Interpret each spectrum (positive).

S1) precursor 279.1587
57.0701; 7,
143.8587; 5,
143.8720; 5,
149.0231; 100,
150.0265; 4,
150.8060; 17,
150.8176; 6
Likely formula C16H22O4 ([M+H]+, ion C16H23O4+). Retention 2 s.
Peaks: 57.0701 = C4H9+; 149.0231 = C8H5O3+ (C8H18O lost)
Chance of each structure for C16H22O4 [M+H]+: 30% Dibutyl phthalate, CCCCOC(=O)c1ccccc1C(=O)OCCCC; 10% Diisobutyl phthalate, CC(C)COC(=O)c1ccccc1C(=O)OCC(C)C; 60% something else

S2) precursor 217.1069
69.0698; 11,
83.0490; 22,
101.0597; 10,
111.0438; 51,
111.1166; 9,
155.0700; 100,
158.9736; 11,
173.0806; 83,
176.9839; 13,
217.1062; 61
The ion is C10H17O5+. Retention 2 s.
Peaks: 69.0698 = C5H9+ (C5H8O5 lost); 83.0490 = C5H7O+ (C5H10O4 lost); 101.0597 = C5H9O2+ (C5H8O3 lost); 111.0438 = C6H7O2+ (C4H10O3 lost); 111.1166 = C8H15+ (C2H2O5 lost); 155.0700 = C8H11O3+ (C2H6O2 lost); 173.0806 = C8H13O4+ (C2H4O lost); 217.1062 = precursor

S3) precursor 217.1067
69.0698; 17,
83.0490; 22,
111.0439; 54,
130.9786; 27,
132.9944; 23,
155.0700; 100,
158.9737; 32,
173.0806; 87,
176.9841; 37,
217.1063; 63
The ion is C10H17O5+. Retention 23 s.
Peaks: 69.0698 = C5H9+ (C5H8O5 lost); 83.0490 = C5H7O+ (C5H10O4 lost); 111.0439 = C6H7O2+ (C4H10O3 lost); 155.0700 = C8H11O3+ (C2H6O2 lost); 173.0806 = C8H13O4+ (C2H4O lost); 217.1063 = precursor
Chance of each structure: 30% Lactone G (AA-DEG), O=C1CCCCC(=O)OCCOCCO1 as [M+H]+; 10% bis(2-hydroxyethyl) hexanedioate, O=C(CCCCC(=O)OCCO)OCCO as [M+H-H2O]+; 9% 6-[2-(2-hydroxyethoxy)ethoxy]-6-oxohexanoic acid, O=C(O)CCCCC(=O)OCCOCCO as [M+H-H2O]+; 51% something else

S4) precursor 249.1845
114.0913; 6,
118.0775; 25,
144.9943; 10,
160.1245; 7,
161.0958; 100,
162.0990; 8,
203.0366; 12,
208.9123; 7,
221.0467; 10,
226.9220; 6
The ion is C16H25O2+. May be an in-source fragment. Retention 25 s.
Peaks: 161.0958 = C11H13O+ (C5H12O lost)

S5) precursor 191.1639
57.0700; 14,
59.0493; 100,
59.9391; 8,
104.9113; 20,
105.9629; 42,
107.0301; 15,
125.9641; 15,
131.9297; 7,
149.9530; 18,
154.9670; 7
Likely formula C10H22O3 ([M+H]+, ion C10H23O3+). Retention 46 s.
Peaks: 57.0700 = C4H9+ (C6H14O3 lost); 59.0493 = C3H7O+ (C7H16O2 lost)
Chance of each structure for C10H22O3 [M+H]+: 11% 1-(1-butoxypropan-2-yloxy)propan-2-ol, CCCCOCC(C)OCC(C)O; 9% 3-(3-butoxypropoxy)propan-1-ol, CCCCOCCCOCCCO (in silico); 80% something else

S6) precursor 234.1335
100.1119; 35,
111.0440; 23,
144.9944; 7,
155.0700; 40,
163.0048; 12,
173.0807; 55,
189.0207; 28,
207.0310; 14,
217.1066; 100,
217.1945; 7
The ion is C10H20NO5+. Retention 89 s.
Peaks: 111.0440 = C6H7O2+ (C4H13NO3 lost); 155.0700 = C8H11O3+ (C2H9NO2 lost); 173.0807 = C8H13O4+ (C2H7NO lost); 217.1066 = C10H17O5+ (NH3 lost)

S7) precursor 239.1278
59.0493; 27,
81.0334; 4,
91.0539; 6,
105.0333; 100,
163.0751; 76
Likely formula C13H18O4 ([M+H]+, ion C13H19O4+). Retention 96 s.
Peaks: 59.0493 = C3H7O+ (C10H12O3 lost); 81.0334 = C5H5O+ (C8H14O3 lost); 91.0539 = C7H7+ (C6H12O4 lost); 105.0333 = C7H5O+ (C6H14O3 lost); 163.0751 = C10H11O2+ (C3H8O2 lost)
Chance of each structure for C13H18O4 [M+H]+: 14% 2-[2-(2-methoxyethoxy)ethoxy]-1-phenylethanone, COCCOCCOCC(=O)c1ccccc1; 9% 1-(2-hydroxypropoxy)propan-2-yl benzoate, CC(O)COCC(C)OC(=O)c1ccccc1; 77% something else

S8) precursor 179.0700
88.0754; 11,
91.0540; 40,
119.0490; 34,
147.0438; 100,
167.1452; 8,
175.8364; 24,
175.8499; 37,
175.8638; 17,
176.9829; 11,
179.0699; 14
Likely formula C10H10O3 ([M+H]+, ion C10H11O3+). Retention 106 s.
Peaks: 91.0540 = C7H7+ (C3H4O3 lost); 119.0490 = C8H7O+ (C2H4O2 lost); 147.0438 = C9H7O2+ (CH4O lost); 179.0699 = precursor
Chance of each structure for C10H10O3 [M+H]+: 43% Methyl 4-hydroxycinnamate, COC(=O)C=Cc1ccc(O)cc1; 7% methyl 3-(oxepin-4-yl)prop-2-enoate, COC(=O)C=CC1=CC=COC=C1; 3% COC(=O)C=CC1C=CC(=O)C=C1 (in silico); 47% something else

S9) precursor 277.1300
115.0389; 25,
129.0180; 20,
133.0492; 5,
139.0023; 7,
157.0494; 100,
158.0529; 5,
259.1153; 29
Triethyl citrate, CCOC(=O)CC(O)(CC(=O)OCC)C(=O)OCC; C12H20O7, [M+H]+. No standard was run. Retention 110 s.
Peaks: 115.0389 = C5H7O3+ (C7H14O4 lost); 129.0180 = C5H5O4+ (C7H16O3 lost); 133.0492 = C5H9O4+ (C7H12O3 lost); 157.0494 = C7H9O4+ (C5H12O3 lost); 259.1153 = C12H19O6+ (H2O lost)
Chance of each structure for C12H20O7 [M+H]+: 91% Triethyl citrate, CCOC(=O)CC(O)(CC(=O)OCC)C(=O)OCC; 9% something else

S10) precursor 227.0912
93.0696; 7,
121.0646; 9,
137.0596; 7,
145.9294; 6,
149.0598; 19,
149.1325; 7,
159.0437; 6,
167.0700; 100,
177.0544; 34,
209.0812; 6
Likely formula C11H14O5 ([M+H]+, ion C11H15O5+). Retention 110 s.
Peaks: 93.0696 = C7H9+ (C4H6O5 lost); 121.0646 = C8H9O+ (C3H6O4 lost); 137.0596 = C8H9O2+ (C3H6O3 lost); 149.0598 = C9H9O2+ (C2H6O3 lost); 159.0437 = C10H7O2+ (CH8O3 lost); 167.0700 = C9H11O3+ (C2H4O2 lost); 177.0544 = C10H9O3+ (CH6O2 lost); 209.0812 = C11H13O4+ (H2O lost)

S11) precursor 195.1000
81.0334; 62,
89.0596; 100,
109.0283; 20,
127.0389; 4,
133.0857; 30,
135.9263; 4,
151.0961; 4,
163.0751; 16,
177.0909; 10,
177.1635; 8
The ion is C11H15O3+. Retention 111 s.
Peaks: 81.0334 = C5H5O+ (C6H10O2 lost); 109.0283 = C6H5O2+ (C5H10O lost); 127.0389 = C6H7O3+ (C5H8 lost); 163.0751 = C10H11O2+ (CH4O lost); 177.0909 = C11H13O2+ (H2O lost)

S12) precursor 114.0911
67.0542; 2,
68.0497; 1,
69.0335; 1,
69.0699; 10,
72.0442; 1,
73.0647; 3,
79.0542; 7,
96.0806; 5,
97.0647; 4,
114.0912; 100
Likely formula C6H11NO ([M+H]+, ion C6H12NO+). Retention 111 s.
Peaks: 67.0542 = C5H7+ (CH5NO lost); 68.0497 = C4H6N+ (C2H6O lost); 69.0335 = C4H5O+ (C2H7N lost); 69.0699 = C5H9+ (CH3NO lost); 72.0442 = C3H6NO+ (C3H6 lost); 73.0647 = C4H9O+ (C2H3N lost); 79.0542 = C6H7+ (H2O + NH3 lost); 96.0806 = C6H10N+ (H2O lost); 97.0647 = C6H9O+ (NH3 lost); 114.0912 = precursor

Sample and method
The study covers: Bacteria, Fungi
Mass spectrometer: Q Exactive Plus
Study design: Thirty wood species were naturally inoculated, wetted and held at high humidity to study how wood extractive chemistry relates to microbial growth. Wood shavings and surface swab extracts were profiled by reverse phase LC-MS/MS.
Extract: 50% methanol soak
Method: reverse phase LC-MS/MS, Q Exactive Plus
Material: wood shavings extract
Data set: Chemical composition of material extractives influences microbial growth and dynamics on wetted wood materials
